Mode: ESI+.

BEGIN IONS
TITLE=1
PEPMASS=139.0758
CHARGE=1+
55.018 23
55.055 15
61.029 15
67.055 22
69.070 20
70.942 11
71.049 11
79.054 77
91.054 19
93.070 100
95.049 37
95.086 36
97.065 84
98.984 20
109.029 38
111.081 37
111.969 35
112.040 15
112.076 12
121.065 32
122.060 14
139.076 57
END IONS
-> Composition C8H11O2+; not identified further. Elutes at 30 s.
Fragment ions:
  55.018: C3H3O+ (C5H8O lost)
  55.055: C4H7+ (C4H4O2 lost)
  61.029: C2H5O2+ (C6H6 lost)
  67.055: C5H7+ (C3H4O2 lost)
  69.070: C5H9+ (C3H2O2 lost)
  71.049: C4H7O+ (C4H4O lost)
  79.054: C6H7+ (C2H4O2 lost)
  91.054: C7H7+ (CH4O2 lost)
  93.070: C7H9+ (CH2O2 lost)
  95.049: C6H7O+ (C2H4O lost)
  95.086: C7H11+ (CO2 lost)
  97.065: C6H9O+ (C2H2O lost)
  109.029: C6H5O2+ (C2H6 lost)
  111.081: C7H11O+ (CO lost)
  121.065: C8H9O+ (H2O lost)
  139.076: C8H11O2+ precursor

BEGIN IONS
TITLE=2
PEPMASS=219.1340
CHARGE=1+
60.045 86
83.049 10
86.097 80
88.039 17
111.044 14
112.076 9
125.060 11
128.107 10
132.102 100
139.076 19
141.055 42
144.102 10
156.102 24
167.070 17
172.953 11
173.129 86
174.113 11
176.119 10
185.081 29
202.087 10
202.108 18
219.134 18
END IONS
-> C9H19N2O4+; most likely C9H18N2O4 as [M+H]+. No structure assigned. Class: Carboxylic acids and derivatives. Elutes at 31 s.
Fragment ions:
  60.045: C2H6NO+ (C7H13NO3 lost)
  83.049: C5H7O+ (C4H12N2O3 lost)
  86.097: C5H12N+ (C4H7NO4 lost)
  88.039: C3H6NO2+ (C6H13NO2 lost)
  111.044: C6H7O2+ (C3H12N2O2 lost)
  112.076: C6H10NO+ (C3H9NO3 lost)
  125.060: C7H9O2+ (C2H10N2O2 lost)
  128.107: C7H14NO+ (C2H5NO3 lost)
  132.102: C6H14NO2+ (C3H5NO2 lost)
  139.076: C8H11O2+ (CH8N2O2 lost)
  141.055: C7H9O3+ (C2H10N2O lost)
  144.102: C7H14NO2+ (C2H5NO2 lost)
  156.102: C8H14NO2+ (CH5NO2 lost)
  173.129: C8H17N2O2+ (CH2O2 lost)
  174.113: C8H16NO3+ (CH3NO lost)
  202.108: C9H16NO4+ (NH3 lost)
  219.134: C9H19N2O4+ precursor
Ranked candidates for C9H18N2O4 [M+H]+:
  Ser-Ile, CCC(C)C(NC(=O)C(N)CO)C(=O)O (0.06)
  Serylleucine, CC(C)CC(NC(=O)C(N)CO)C(=O)O (0.05)
  other (0.89)

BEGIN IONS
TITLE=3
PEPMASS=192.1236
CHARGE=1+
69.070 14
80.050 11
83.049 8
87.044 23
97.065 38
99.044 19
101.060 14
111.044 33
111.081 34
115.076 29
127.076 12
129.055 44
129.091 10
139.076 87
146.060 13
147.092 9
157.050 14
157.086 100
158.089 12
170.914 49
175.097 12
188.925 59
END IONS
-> C8H18NO4+; most likely C8H14O4 as [M+NH4]+. No structure assigned. Elutes at 33 s.
Fragment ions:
  69.070: C5H9+ (C3H9NO4 lost)
  83.049: C5H7O+ (C3H11NO3 lost)
  87.044: C4H7O2+ (C4H11NO2 lost)
  97.065: C6H9O+ (C2H9NO3 lost)
  99.044: C5H7O2+ (C3H11NO2 lost)
  101.060: C5H9O2+ (C3H9NO2 lost)
  111.044: C6H7O2+ (C2H11NO2 lost)
  111.081: C7H11O+ (CH7NO3 lost)
  115.076: C6H11O2+ (C2H7NO2 lost)
  127.076: C7H11O2+ (CH7NO2 lost)
  129.055: C6H9O3+ (C2H9NO lost)
  129.091: C7H13O2+ (CH5NO2 lost)
  139.076: C8H11O2+ (2 H2O + NH3 lost)
  157.086: C8H13O3+ (H2O + NH3 lost)
  175.097: C8H15O4+ (NH3 lost)

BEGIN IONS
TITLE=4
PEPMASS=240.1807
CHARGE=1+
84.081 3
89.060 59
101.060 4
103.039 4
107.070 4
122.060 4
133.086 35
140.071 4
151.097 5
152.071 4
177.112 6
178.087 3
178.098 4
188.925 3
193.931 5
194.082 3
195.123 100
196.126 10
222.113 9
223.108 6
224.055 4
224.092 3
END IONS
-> C10H26NO5+; most likely C10H22O5 as [M+NH4]+. No structure assigned. Class: Organooxygen compounds. Elutes at 33 s.
Fragment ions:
  89.060: C4H9O2+ (C6H17NO3 lost)
  101.060: C5H9O2+ (C5H17NO3 lost)
  107.070: C4H11O3+ (C6H15NO2 lost)
  151.097: C6H15O4+ (C4H11NO lost)
  177.112: C8H17O4+ (C2H9NO lost)
  195.123: C8H19O5+ (C2H7N lost)
Ranked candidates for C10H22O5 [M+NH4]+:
  3,6,9,12-Tetraoxatetradecan-1-ol, CCOCCOCCOCCOCCO (0.43)
  other (0.57)

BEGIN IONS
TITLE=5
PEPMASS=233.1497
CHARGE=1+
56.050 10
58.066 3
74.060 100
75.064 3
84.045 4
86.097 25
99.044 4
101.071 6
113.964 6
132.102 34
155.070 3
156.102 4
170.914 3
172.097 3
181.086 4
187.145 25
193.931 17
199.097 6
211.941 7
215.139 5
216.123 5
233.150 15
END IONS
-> C10H21N2O4+; most likely C10H20N2O4 as [M+H]+. No structure assigned. Class: Carboxylic acids and derivatives. Elutes at 33 s.
Fragment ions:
  56.050: C3H6N+ (C7H15NO4 lost)
  74.060: C3H8NO+ (C7H13NO3 lost)
  86.097: C5H12N+ (C5H9NO4 lost)
  99.044: C5H7O2+ (C5H14N2O2 lost)
  101.071: C4H9N2O+ (C6H12O3 lost)
  132.102: C6H14NO2+ (C4H7NO2 lost)
  187.145: C9H19N2O2+ (CH2O2 lost)
  215.139: C10H19N2O3+ (H2O lost)
  216.123: C10H18NO4+ (NH3 lost)
  233.150: C10H21N2O4+ precursor
Ranked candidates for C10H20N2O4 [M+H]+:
  Thr-Ile, CCC(C)C(NC(=O)C(N)C(C)O)C(=O)O (0.07)
  Threonylleucine, CC(C)CC(NC(=O)C(N)C(C)O)C(=O)O (0.06)
  other (0.87)

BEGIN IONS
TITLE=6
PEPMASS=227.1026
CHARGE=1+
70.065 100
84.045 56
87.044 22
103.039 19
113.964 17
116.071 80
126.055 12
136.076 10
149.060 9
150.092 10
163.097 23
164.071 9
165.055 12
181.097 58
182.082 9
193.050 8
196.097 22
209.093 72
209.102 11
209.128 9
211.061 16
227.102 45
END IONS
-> Composition C10H15N2O4+; not identified further. Class: Carboxylic acids and derivatives. Elutes at 34 s.
Fragment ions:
  70.065: C4H8N+ (C6H7NO4 lost)
  84.045: C4H6NO+ (C6H9NO3 lost)
  87.044: C4H7O2+ (C6H8N2O2 lost)
  103.039: C4H7O3+ (C6H8N2O lost)
  116.071: C5H10NO2+ (C5H5NO2 lost)
  126.055: C6H8NO2+ (C4H7NO2 lost)
  136.076: C8H10NO+ (C2H5NO3 lost)
  149.060: C9H9O2+ (CH6N2O2 lost)
  150.092: C9H12NO+ (CH3NO3 lost)
  164.071: C9H10NO2+ (CH5NO2 lost)
  165.055: C9H9O3+ (CH6N2O lost)
  181.097: C9H13N2O2+ (CH2O2 lost)
  182.082: C9H12NO3+ (CH3NO lost)
  209.093: C10H13N2O3+ (H2O lost)
  227.102: C10H15N2O4+ precursor

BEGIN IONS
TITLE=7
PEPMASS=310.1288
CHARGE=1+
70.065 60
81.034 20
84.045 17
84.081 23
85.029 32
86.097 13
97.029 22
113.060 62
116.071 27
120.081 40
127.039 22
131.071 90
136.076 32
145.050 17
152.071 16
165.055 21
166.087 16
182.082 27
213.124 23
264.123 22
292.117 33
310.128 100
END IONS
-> Ion formula probably C15H20NO6+. Elutes at 35 s.
Fragment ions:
  70.065: C4H8N+
  81.034: C5H5O+
  84.045: C4H6NO+
  84.081: C5H10N+
  85.029: C4H5O2+
  86.097: C5H12N+
  97.029: C5H5O2+
  113.060: C6H9O2+ (C9H11NO4 lost)
  116.071: C5H10NO2+ (C10H10O4 lost)
  120.081: C8H10N+ (C7H10O6 lost)
  127.039: C6H7O3+ (C9H13NO3 lost)
  131.071: C6H11O3+ (C9H9NO3 lost)
  136.076: C8H10NO+ (C7H10O5 lost)
  145.050: C6H9O4+ (C9H11NO2 lost)
  152.071: C8H10NO2+ (C7H10O4 lost)
  165.055: C9H9O3+ (C6H11NO3 lost)
  166.087: C9H12NO2+ (C6H8O4 lost)
  182.082: C9H12NO3+ (C6H8O3 lost)
  264.123: C14H18NO4+ (CH2O2 lost)
  310.128: C15H20NO6+ precursor

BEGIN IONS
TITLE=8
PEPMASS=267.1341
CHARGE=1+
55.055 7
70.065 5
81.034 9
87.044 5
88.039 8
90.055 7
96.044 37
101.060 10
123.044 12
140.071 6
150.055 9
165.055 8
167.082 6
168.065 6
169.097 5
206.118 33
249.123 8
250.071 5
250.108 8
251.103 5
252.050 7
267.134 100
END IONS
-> C13H19N2O4+; most likely C13H18N2O4 as [M+H]+. No structure assigned. Elutes at 39 s.
Fragment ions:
  55.055: C4H7+
  70.065: C4H8N+ (C9H11NO4 lost)
  81.034: C5H5O+ (C8H14N2O3 lost)
  87.044: C4H7O2+ (C9H12N2O2 lost)
  88.039: C3H6NO2+ (C10H13NO2 lost)
  90.055: C3H8NO2+ (C10H11NO2 lost)
  96.044: C5H6NO+ (C8H13NO3 lost)
  101.060: C5H9O2+ (C8H10N2O2 lost)
  123.044: C7H7O2+ (C6H12N2O2 lost)
  140.071: C7H10NO2+ (C6H9NO2 lost)
  150.055: C8H8NO2+ (C5H11NO2 lost)
  165.055: C9H9O3+ (C4H10N2O lost)
  167.082: C8H11N2O2+ (C5H8O2 lost)
  168.065: C8H10NO3+ (C5H9NO lost)
  169.097: C8H13N2O2+ (C5H6O2 lost)
  206.118: C12H16NO2+ (CH3NO2 lost)
  249.123: C13H17N2O3+ (H2O lost)
  250.108: C13H16NO4+ (NH3 lost)
  251.103: C12H15N2O4+ (CH4 lost)
  267.134: C13H19N2O4+ precursor
Ranked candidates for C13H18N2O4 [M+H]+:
  2-(4-aminobutanoylamino)-3-(4-hydroxyphenyl)propanoic acid, NCCCC(=O)NC(Cc1ccc(O)cc1)C(=O)O (0.33)
  CC(CC(N)=O)NC(Cc1ccc(O)cc1)C(=O)O (0.11)
  other (0.56)

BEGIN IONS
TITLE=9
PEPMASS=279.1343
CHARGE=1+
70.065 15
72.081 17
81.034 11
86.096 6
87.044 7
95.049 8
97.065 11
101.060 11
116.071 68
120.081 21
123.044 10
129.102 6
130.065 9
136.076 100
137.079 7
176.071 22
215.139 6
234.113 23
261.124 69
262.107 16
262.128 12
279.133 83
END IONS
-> C14H19N2O4+; most likely C14H18N2O4 as [M+H]+. No structure assigned. Class: Carboxylic acids and derivatives. Elutes at 40 s.
Fragment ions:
  70.065: C4H8N+
  72.081: C4H10N+
  81.034: C5H5O+ (C9H14N2O3 lost)
  86.096: C5H12N+ (C9H7NO4 lost)
  87.044: C4H7O2+ (C10H12N2O2 lost)
  95.049: C6H7O+ (C8H12N2O3 lost)
  97.065: C6H9O+ (C8H10N2O3 lost)
  101.060: C5H9O2+ (C9H10N2O2 lost)
  116.071: C5H10NO2+ (C9H9NO2 lost)
  120.081: C8H10N+ (C6H9NO4 lost)
  123.044: C7H7O2+ (C7H12N2O2 lost)
  129.102: C6H13N2O+ (C8H6O3 lost)
  130.065: C9H8N+ (C5H11NO4 lost)
  136.076: C8H10NO+ (C6H9NO3 lost)
  176.071: C10H10NO2+ (C4H9NO2 lost)
  234.113: C13H16NO3+ (CH3NO lost)
  261.124: C14H17N2O3+ (H2O lost)
  262.107: C14H16NO4+ (NH3 lost)
  279.133: C14H19N2O4+ precursor
Ranked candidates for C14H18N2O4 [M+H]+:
  tyrosyl-proline, NC(Cc1ccc(O)cc1)C(=O)N1CCCC1C(=O)O (0.30)
  other (0.70)

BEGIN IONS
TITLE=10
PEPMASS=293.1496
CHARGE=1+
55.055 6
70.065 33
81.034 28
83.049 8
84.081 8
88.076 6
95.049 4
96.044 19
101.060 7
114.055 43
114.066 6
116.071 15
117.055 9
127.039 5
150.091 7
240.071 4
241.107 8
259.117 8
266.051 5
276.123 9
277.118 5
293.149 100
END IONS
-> C15H21N2O4+; most likely C15H20N2O4 as [M+H]+. No structure assigned. Elutes at 47 s.
Fragment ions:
  55.055: C4H7+
  70.065: C4H8N+
  81.034: C5H5O+
  83.049: C5H7O+
  84.081: C5H10N+
  88.076: C4H10NO+
  95.049: C6H7O+ (C9H14N2O3 lost)
  96.044: C5H6NO+ (C10H15NO3 lost)
  101.060: C5H9O2+ (C10H12N2O2 lost)
  114.055: C5H8NO2+ (C10H13NO2 lost)
  116.071: C5H10NO2+ (C10H11NO2 lost)
  117.055: C5H9O3+ (C10H12N2O lost)
  127.039: C6H7O3+ (C9H14N2O lost)
  150.091: C9H12NO+ (C6H9NO3 lost)
  276.123: C15H18NO4+ (NH3 lost)
  277.118: C14H17N2O4+ (CH4 lost)
  293.149: C15H21N2O4+ precursor

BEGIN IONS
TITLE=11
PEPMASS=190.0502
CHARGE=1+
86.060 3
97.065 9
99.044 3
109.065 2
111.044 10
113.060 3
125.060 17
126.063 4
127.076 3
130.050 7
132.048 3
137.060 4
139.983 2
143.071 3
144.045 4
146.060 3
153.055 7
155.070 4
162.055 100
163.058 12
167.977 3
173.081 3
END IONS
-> C10H8NO3+; most likely C10H7NO3 as [M+H]+. No structure assigned. Elutes at 54 s.
Fragment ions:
  144.045: C9H6NO+ (CH2O2 lost)
  162.055: C9H8NO2+ (CO lost)
Ranked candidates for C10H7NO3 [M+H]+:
  Kynurenic acid, O=C(O)c1cc(=O)c2ccccc2[nH]1 (0.07)
  8-hydroxy-2-quinolinecarboxylic acid, O=C(O)c1ccc2cccc(O)c2n1 (0.04)
  (8-hydroxyquinolin-2-yl) formate, O=COc1ccc2cccc(O)c2n1 (0.03)
  other (0.86)

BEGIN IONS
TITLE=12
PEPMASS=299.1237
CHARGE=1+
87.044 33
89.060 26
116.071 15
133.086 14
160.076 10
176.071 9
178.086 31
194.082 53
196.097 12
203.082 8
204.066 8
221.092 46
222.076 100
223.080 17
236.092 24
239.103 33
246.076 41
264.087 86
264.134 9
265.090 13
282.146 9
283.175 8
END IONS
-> Ion formula probably C13H19N2O6+. Elutes at 55 s.
Fragment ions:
  87.044: C4H7O2+
  89.060: C4H9O2+
  116.071: C5H10NO2+ (C8H9NO4 lost)
  133.086: C6H13O3+ (C7H6N2O3 lost)
  160.076: C10H10NO+ (C3H9NO5 lost)
  176.071: C10H10NO2+ (C3H9NO4 lost)
  178.086: C10H12NO2+ (C3H7NO4 lost)
  194.082: C10H12NO3+ (C3H7NO3 lost)
  196.097: C10H14NO3+ (C3H5NO3 lost)
  203.082: C11H11N2O2+ (C2H8O4 lost)
  204.066: C11H10NO3+ (C2H9NO3 lost)
  221.092: C11H13N2O3+ (C2H6O3 lost)
  222.076: C11H12NO4+ (C2H7NO2 lost)
  236.092: C12H14NO4+ (CH5NO2 lost)
  239.103: C11H15N2O4+ (C2H4O2 lost)
  246.076: C13H12NO4+ (2 H2O + NH3 lost)
  264.087: C13H14NO5+ (H2O + NH3 lost)
Ranked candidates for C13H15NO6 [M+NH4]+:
  O=C(O)CCc1cc(O)c2n(c1=O)C(C(=O)O)CCC2 (0.16)
  other (0.84)

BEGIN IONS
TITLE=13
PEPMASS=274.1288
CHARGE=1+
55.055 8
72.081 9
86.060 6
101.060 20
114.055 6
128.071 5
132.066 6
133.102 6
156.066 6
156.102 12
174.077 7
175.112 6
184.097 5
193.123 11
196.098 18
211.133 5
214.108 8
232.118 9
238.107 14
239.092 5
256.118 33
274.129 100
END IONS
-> Composition C12H20NO6+; not identified further. Elutes at 62 s.
Fragment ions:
  55.055: C4H7+
  72.081: C4H10N+
  86.060: C4H8NO+ (C8H12O5 lost)
  101.060: C5H9O2+ (C7H11NO4 lost)
  114.055: C5H8NO2+ (C7H12O4 lost)
  128.071: C6H10NO2+ (C6H10O4 lost)
  132.066: C5H10NO3+ (C7H10O3 lost)
  133.102: C10H13+ (C2H7NO6 lost)
  156.066: C7H10NO3+ (C5H10O3 lost)
  156.102: C8H14NO2+ (C4H6O4 lost)
  174.077: C7H12NO4+ (C5H8O2 lost)
  184.097: C9H14NO3+ (C3H6O3 lost)
  196.098: C10H14NO3+ (C2H6O3 lost)
  214.108: C10H16NO4+ (C2H4O2 lost)
  232.118: C10H18NO5+ (C2H2O lost)
  238.107: C12H16NO4+ (2 H2O lost)
  239.092: C12H15O5+ (H2O + NH3 lost)
  256.118: C12H18NO5+ (H2O lost)
  274.129: C12H20NO6+ precursor

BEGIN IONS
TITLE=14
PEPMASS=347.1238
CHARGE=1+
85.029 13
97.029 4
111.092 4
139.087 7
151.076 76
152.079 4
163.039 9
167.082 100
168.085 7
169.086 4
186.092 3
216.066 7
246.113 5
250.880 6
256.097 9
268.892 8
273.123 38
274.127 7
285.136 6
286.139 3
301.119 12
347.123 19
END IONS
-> C17H19N2O6+; most likely C17H18N2O6 as [M+H]+. No structure assigned. Elutes at 67 s.
Fragment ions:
  85.029: C4H5O2+
  97.029: C5H5O2+
  139.087: C7H11N2O+
  151.076: C9H11O2+ (C8H8N2O4 lost)
  163.039: C9H7O3+ (C8H12N2O3 lost)
  167.082: C8H11N2O2+ (C9H8O4 lost)
  216.066: C12H10NO3+ (C5H9NO3 lost)
  246.113: C14H16NO3+ (C3H3NO3 lost)
  256.097: C15H14NO3+ (C2H5NO3 lost)
  273.123: C15H17N2O3+ (C2H2O3 lost)
  301.119: C16H17N2O4+ (CH2O2 lost)
  347.123: C17H19N2O6+ precursor

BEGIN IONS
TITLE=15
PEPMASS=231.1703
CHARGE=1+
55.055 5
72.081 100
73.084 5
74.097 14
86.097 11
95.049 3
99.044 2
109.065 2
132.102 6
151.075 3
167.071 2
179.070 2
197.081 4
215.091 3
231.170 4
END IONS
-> C11H23N2O3+; most likely C11H22N2O3 as [M+H]+. No structure assigned. Elutes at 68 s.
Fragment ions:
  55.055: C4H7+ (C7H16N2O3 lost)
  72.081: C4H10N+ (C7H13NO3 lost)
  74.097: C4H12N+ (C7H11NO3 lost)
  86.097: C5H12N+ (C6H11NO3 lost)
  132.102: C6H14NO2+ (C5H9NO lost)
  231.170: C11H23N2O3+ precursor

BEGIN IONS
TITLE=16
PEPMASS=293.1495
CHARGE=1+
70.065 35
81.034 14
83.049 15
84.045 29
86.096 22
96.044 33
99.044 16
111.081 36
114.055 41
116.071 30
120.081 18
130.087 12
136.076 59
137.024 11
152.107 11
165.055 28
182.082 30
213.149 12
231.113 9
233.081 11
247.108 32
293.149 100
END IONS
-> Ion formula probably C15H21N2O4+. Elutes at 78 s.
Fragment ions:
  70.065: C4H8N+
  81.034: C5H5O+
  83.049: C5H7O+
  84.045: C4H6NO+
  86.096: C5H12N+
  96.044: C5H6NO+ (C10H15NO3 lost)
  99.044: C5H7O2+ (C10H14N2O2 lost)
  111.081: C7H11O+ (C8H10N2O3 lost)
  114.055: C5H8NO2+ (C10H13NO2 lost)
  116.071: C5H10NO2+ (C10H11NO2 lost)
  120.081: C8H10N+ (C7H11NO4 lost)
  130.087: C6H12NO2+ (C9H9NO2 lost)
  136.076: C8H10NO+ (C7H11NO3 lost)
  137.024: C7H5O3+ (C8H16N2O lost)
  152.107: C9H14NO+ (C6H7NO3 lost)
  165.055: C9H9O3+ (C6H12N2O lost)
  182.082: C9H12NO3+ (C6H9NO lost)
  231.113: C13H15N2O2+ (C2H6O2 lost)
  233.081: C13H13O4+ (C2H8N2 lost)
  247.108: C13H15N2O3+ (C2H6O lost)
  293.149: C15H21N2O4+ precursor

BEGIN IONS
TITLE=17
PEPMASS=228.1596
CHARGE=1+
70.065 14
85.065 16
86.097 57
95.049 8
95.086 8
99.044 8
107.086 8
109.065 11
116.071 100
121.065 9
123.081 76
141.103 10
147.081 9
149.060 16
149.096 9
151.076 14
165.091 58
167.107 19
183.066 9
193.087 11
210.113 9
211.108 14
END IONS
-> Composition C12H22NO3+; not identified further. Elutes at 82 s.
Fragment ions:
  85.065: C5H9O+ (C7H13NO2 lost)
  95.049: C6H7O+ (C6H15NO2 lost)
  95.086: C7H11+ (C5H11NO3 lost)
  99.044: C5H7O2+ (C7H15NO lost)
  107.086: C8H11+ (C4H11NO3 lost)
  109.065: C7H9O+ (C5H13NO2 lost)
  121.065: C8H9O+ (C4H13NO2 lost)
  123.081: C8H11O+ (C4H11NO2 lost)
  147.081: C10H11O+ (C2H11NO2 lost)
  149.096: C10H13O+ (C2H9NO2 lost)
  151.076: C9H11O2+ (C3H11NO lost)
  165.091: C10H13O2+ (C2H9NO lost)
  167.107: C10H15O2+ (C2H7NO lost)

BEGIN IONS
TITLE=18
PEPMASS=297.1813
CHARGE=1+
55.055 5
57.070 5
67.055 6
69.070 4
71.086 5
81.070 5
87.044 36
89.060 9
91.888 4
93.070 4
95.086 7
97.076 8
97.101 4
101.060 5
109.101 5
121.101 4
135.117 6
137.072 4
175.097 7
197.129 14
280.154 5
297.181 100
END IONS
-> C15H25N2O4+; most likely C15H24N2O4 as [M+H]+. No structure assigned. Elutes at 83 s.
Fragment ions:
  55.055: C4H7+
  57.070: C4H9+
  67.055: C5H7+
  69.070: C5H9+
  71.086: C5H11+
  81.070: C6H9+
  87.044: C4H7O2+
  93.070: C7H9+
  95.086: C7H11+
  97.076: C5H9N2+
  97.101: C7H13+
  101.060: C5H9O2+ (C10H16N2O2 lost)
  109.101: C8H13+ (C7H12N2O4 lost)
  121.101: C9H13+ (C6H12N2O4 lost)
  135.117: C10H15+ (C5H10N2O4 lost)
  137.072: C7H9N2O+ (C8H16O3 lost)
  175.097: C8H15O4+ (C7H10N2 lost)
  197.129: C10H17N2O2+ (C5H8O2 lost)
  280.154: C15H22NO4+ (NH3 lost)
  297.181: C15H25N2O4+ precursor

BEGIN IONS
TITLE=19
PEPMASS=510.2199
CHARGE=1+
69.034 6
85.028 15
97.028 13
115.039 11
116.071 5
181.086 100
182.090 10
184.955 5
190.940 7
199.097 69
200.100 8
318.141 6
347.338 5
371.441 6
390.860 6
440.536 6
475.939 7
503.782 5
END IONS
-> C21H36NO13+; most likely C21H32O13 as [M+NH4]+. No structure assigned. Elutes at 83 s.
Fragment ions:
  69.034: C4H5O+
  85.028: C4H5O2+
  97.028: C5H5O2+
  115.039: C5H7O3+
  181.086: C10H13O3+
  199.097: C10H15O4+
  318.141: C10H24NO10+ (C11H12O3 lost)

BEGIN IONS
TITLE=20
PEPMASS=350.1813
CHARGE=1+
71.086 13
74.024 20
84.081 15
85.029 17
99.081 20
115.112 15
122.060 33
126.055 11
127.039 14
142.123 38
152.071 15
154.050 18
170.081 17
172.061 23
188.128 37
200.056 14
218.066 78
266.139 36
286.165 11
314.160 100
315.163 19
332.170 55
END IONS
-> C15H28NO8+; most likely C15H27NO8 as [M+H]+. No structure assigned. Elutes at 111 s.
Fragment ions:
  71.086: C5H11+
  74.024: C2H4NO2+
  84.081: C5H10N+
  85.029: C4H5O2+
  99.081: C6H11O+
  115.112: C7H15O+
  122.060: C7H8NO+
  126.055: C6H8NO2+
  127.039: C6H7O3+
  142.123: C8H16NO+
  152.071: C8H10NO2+ (C7H18O6 lost)
  154.050: C7H8NO3+ (C8H20O5 lost)
  170.081: C8H12NO3+ (C7H16O5 lost)
  172.061: C7H10NO4+ (C8H18O4 lost)
  188.128: C9H18NO3+ (C6H10O5 lost)
  218.066: C8H12NO6+ (C7H16O2 lost)
  266.139: C14H20NO4+ (CH8O4 lost)
  286.165: C14H24NO5+ (CH2O2 + H2O lost)
  314.160: C15H24NO6+ (2 H2O lost)
  332.170: C15H26NO7+ (H2O lost)

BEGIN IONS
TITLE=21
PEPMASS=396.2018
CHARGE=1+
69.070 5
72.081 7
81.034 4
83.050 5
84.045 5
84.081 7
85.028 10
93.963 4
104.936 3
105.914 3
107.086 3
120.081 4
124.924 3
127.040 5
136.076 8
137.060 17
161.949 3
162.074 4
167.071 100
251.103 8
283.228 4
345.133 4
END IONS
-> C20H30NO7+; most likely C20H26O7 as [M+NH4]+. No structure assigned. Elutes at 113 s.
Fragment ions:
  69.070: C5H9+
  83.050: C5H7O+
  85.028: C4H5O2+
  127.040: C6H7O3+
  137.060: C8H9O2+
  167.071: C9H11O3+

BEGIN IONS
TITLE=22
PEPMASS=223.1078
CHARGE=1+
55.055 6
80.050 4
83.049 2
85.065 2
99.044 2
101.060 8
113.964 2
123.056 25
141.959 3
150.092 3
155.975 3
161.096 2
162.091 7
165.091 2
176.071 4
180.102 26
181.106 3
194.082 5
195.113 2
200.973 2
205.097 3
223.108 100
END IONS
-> Composition C11H15N2O3+; not identified further. Elutes at 120 s.
Fragment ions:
  55.055: C4H7+ (C7H8N2O3 lost)
  80.050: C5H6N+ (C6H9NO3 lost)
  83.049: C5H7O+ (C6H8N2O2 lost)
  85.065: C5H9O+ (C6H6N2O2 lost)
  99.044: C5H7O2+ (C6H8N2O lost)
  101.060: C5H9O2+ (C6H6N2O lost)
  123.056: C6H7N2O+ (C5H8O2 lost)
  150.092: C9H12NO+ (C2H3NO2 lost)
  162.091: C10H12NO+ (CH3NO2 lost)
  165.091: C10H13O2+ (CH2N2O lost)
  176.071: C10H10NO2+ (CH5NO lost)
  180.102: C10H14NO2+ (HNCO lost)
  194.082: C10H12NO3+ (CH3N lost)
  195.113: C10H15N2O2+ (CO lost)
  205.097: C11H13N2O2+ (H2O lost)
  223.108: C11H15N2O3+ precursor

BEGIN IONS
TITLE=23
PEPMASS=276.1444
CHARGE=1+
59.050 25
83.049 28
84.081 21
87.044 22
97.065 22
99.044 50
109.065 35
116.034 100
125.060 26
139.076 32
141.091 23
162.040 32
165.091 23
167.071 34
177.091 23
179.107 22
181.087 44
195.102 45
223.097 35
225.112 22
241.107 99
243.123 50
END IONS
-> Composition C12H22NO6+; not identified further. Elutes at 122 s.
Fragment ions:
  59.050: C3H7O+
  83.049: C5H7O+ (C7H15NO5 lost)
  87.044: C4H7O2+ (C8H15NO4 lost)
  97.065: C6H9O+ (C6H13NO5 lost)
  99.044: C5H7O2+ (C7H15NO4 lost)
  109.065: C7H9O+ (C5H13NO5 lost)
  125.060: C7H9O2+ (C5H13NO4 lost)
  139.076: C8H11O2+ (C4H11NO4 lost)
  141.091: C8H13O2+ (C4H9NO4 lost)
  162.040: C5H8NO5+ (C7H14O lost)
  165.091: C10H13O2+ (C2H9NO4 lost)
  167.071: C9H11O3+ (C3H11NO3 lost)
  177.091: C11H13O2+ (CH9NO4 lost)
  179.107: C11H15O2+ (CH7NO4 lost)
  181.087: C10H13O3+ (C2H9NO3 lost)
  195.102: C11H15O3+ (CH7NO3 lost)
  223.097: C12H15O4+ (2 H2O + NH3 lost)
  241.107: C12H17O5+ (H2O + NH3 lost)

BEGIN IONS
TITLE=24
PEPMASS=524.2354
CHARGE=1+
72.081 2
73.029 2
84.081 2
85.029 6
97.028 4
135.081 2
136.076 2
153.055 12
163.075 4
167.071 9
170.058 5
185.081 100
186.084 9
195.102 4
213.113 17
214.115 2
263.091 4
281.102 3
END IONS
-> C22H38NO13+; most likely C22H34O13 as [M+NH4]+. No structure assigned. Elutes at 128 s.
Fragment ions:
  85.029: C4H5O2+
  153.055: C8H9O3+
  163.075: C10H11O2+
  167.071: C9H11O3+
  185.081: C9H13O4+
  195.102: C11H15O3+
  213.113: C11H17O4+

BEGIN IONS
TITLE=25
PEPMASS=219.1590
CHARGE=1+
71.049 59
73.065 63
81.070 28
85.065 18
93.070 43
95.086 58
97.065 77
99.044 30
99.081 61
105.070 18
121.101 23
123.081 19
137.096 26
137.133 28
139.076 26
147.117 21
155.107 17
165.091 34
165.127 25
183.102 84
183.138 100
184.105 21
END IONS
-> C11H23O4+; most likely C11H22O4 as [M+H]+. No structure assigned. Elutes at 137 s.
Fragment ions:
  71.049: C4H7O+ (C7H16O3 lost)
  73.065: C4H9O+ (C7H14O3 lost)
  81.070: C6H9+ (C5H14O4 lost)
  85.065: C5H9O+ (C6H14O3 lost)
  93.070: C7H9+ (C4H14O4 lost)
  95.086: C7H11+ (C4H12O4 lost)
  97.065: C6H9O+ (C5H14O3 lost)
  99.044: C5H7O2+ (C6H16O2 lost)
  99.081: C6H11O+ (C5H12O3 lost)
  105.070: C8H9+ (C3H14O4 lost)
  121.101: C9H13+ (C2H10O4 lost)
  123.081: C8H11O+ (C3H12O3 lost)
  137.096: C9H13O+ (C2H10O3 lost)
  137.133: C10H17+ (CH6O4 lost)
  139.076: C8H11O2+ (C3H12O2 lost)
  147.117: C11H15+ (H8O4 lost)
  155.107: C9H15O2+ (C2H8O2 lost)
  165.127: C11H17O+ (3 H2O lost)
  183.138: C11H19O2+ (2 H2O lost)

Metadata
Organism or sample type: Homo sapiens
MS platform: Q Exactive
Study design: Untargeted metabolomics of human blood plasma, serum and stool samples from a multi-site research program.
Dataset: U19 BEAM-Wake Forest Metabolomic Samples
Tags: Serum, Plasma, Fecal
